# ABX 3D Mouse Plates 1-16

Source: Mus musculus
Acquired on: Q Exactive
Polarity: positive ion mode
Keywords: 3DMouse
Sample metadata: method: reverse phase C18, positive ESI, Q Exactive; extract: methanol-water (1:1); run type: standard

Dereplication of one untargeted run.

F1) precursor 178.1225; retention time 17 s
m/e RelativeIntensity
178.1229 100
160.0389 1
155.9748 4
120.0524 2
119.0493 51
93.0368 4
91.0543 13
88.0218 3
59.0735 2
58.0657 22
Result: Ion formula C11H16NO+; adduct and structure open. Estimated probability 1.00.
Structure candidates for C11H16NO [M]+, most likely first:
- (3-formylphenyl)methyl-trimethylazanium, C[N+](C)(C)Cc1cccc(C=O)c1 18%
- (2-formylphenyl)methyl-trimethylazanium, C[N+](C)(C)Cc1ccccc1C=O 18%
- trimethyl(phenacyl)azanium, C[N+](C)(C)CC(=O)c1ccccc1 16%
- (4-formylphenyl)methyl-trimethylazanium, C[N+](C)(C)Cc1ccc(C=O)cc1 4%
- none of these 44%
Peak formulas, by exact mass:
- 58.0657: C3H8N+
- 91.0543: C7H7+ (loss of C4H9NO)
- 119.0493: C8H7O+ (loss of C3H9N)
- 178.1229: C11H16NO+ precursor

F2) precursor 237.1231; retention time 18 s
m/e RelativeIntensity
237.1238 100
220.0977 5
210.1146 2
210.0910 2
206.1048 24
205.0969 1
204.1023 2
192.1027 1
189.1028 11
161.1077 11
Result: Ion formula C12H17N2O3+; adduct and structure open. Estimated probability 0.99.
Peak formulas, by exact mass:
- 161.1077: C10H13N2+ (loss of C2H4O3)
- 189.1028: C11H13N2O+ (loss of CH4O2)
- 192.1027: C11H14NO2+ (loss of CH3NO)
- 205.0969: C11H13N2O2+ (loss of CH4O)
- 206.1048: C11H14N2O2+•
- 220.0977: C12H14NO3+ (loss of NH3)
- 237.1238: C12H17N2O3+ precursor

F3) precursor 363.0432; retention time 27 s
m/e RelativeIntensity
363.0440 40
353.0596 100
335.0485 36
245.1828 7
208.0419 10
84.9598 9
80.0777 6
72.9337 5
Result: No confident match or formula.

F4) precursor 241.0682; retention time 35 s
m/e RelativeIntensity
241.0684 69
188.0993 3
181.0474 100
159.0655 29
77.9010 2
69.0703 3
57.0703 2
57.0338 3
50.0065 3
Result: [M+Na]+ of C9H14O6: triacetin, CC(=O)OCC(COC(C)=O)OC(C)=O, or an isomer much like it. Likely class: Glycerolipids. Estimated probability 0.96.
Structure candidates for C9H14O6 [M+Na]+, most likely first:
- triacetin, CC(=O)OCC(COC(C)=O)OC(C)=O 47%
- none of these 53%
Peak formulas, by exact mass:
- 159.0655: C7H11O4+ (loss of C2H3NaO2)
- 181.0474: C7H10NaO4+ (loss of C2H4O2)
- 241.0684: C9H14NaO6+ precursor

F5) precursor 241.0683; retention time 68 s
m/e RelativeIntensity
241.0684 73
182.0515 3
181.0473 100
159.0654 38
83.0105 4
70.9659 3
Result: [M+Na]+ of C9H14O6: triacetin, CC(=O)OCC(COC(C)=O)OC(C)=O, or an isomer much like it. Likely class: Glycerolipids. Estimated probability 0.96.
Structure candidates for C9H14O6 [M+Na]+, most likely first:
- triacetin, CC(=O)OCC(COC(C)=O)OC(C)=O 45%
- none of these 55%
Peak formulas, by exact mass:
- 159.0654: C7H11O4+ (loss of C2H3NaO2)
- 181.0473: C7H10NaO4+ (loss of C2H4O2)
- 241.0684: C9H14NaO6+ precursor

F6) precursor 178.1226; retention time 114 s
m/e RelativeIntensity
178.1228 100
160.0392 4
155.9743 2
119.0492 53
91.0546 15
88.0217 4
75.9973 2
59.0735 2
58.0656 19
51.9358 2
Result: Ion formula C11H16NO+; adduct and structure open. Likely class: Benzene and substituted derivatives. Estimated probability 1.00.
Structure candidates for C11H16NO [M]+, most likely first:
- (3-formylphenyl)methyl-trimethylazanium, C[N+](C)(C)Cc1cccc(C=O)c1 18%
- (2-formylphenyl)methyl-trimethylazanium, C[N+](C)(C)Cc1ccccc1C=O 18%
- trimethyl(phenacyl)azanium, C[N+](C)(C)CC(=O)c1ccccc1 16%
- (4-formylphenyl)methyl-trimethylazanium, C[N+](C)(C)Cc1ccc(C=O)cc1 4%
- none of these 44%
Peak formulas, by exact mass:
- 58.0656: C3H8N+
- 91.0546: C7H7+ (loss of C4H9NO)
- 119.0492: C8H7O+ (loss of C3H9N)
- 178.1228: C11H16NO+ precursor

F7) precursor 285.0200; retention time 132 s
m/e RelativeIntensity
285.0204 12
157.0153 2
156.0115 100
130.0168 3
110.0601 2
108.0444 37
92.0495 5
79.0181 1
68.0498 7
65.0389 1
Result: C10H9ClN4O2S, seen as [M+H]+. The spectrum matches Sulfachloropyridazine, Nc1ccc(S(=O)(=O)Nc2ccc(Cl)nn2)cc1 (MSI level 2). The spectrum does not separate it from Sulfaclozine (Nc1ccc(S(=O)(=O)Nc2cncc(Cl)n2)cc1).
Peak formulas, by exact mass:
- 65.0389: C5H5+
- 68.0498: C4H6N+
- 79.0181: C5H3O+
- 92.0495: C6H6N+
- 108.0444: C6H6NO+
- 110.0601: C6H8NO+
- 130.0168: C4H5ClN3+
- 156.0115: C6H6NO2S+
- 285.0204: C10H10ClN4O2S+ precursor

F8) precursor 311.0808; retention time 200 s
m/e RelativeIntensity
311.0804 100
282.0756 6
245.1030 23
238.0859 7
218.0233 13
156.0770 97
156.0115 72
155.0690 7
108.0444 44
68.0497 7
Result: C12H14N4O4S, seen as [M+H]+. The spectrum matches Sulfadimethoxine, COc1cc(NS(=O)(=O)c2ccc(N)cc2)nc(OC)n1 (MSI level 2).
Peak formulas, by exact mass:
- 108.0444: C6H6NO+
- 156.0115: C6H6NO2S+ (*S(=O)(=O)c1ccc(N)cc1)
- 156.0770: C6H10N3O2+ (*Nc1cc(OC)nc(OC)n1)
- 218.0233: C6H8N3O4S+ (*S(=O)(=O)Nc1cc(OC)nc(OC)n1)
- 245.1030: C12H13N4O2+ (loss of H2O2S)
- 311.0804: C12H15N4O4S+ precursor
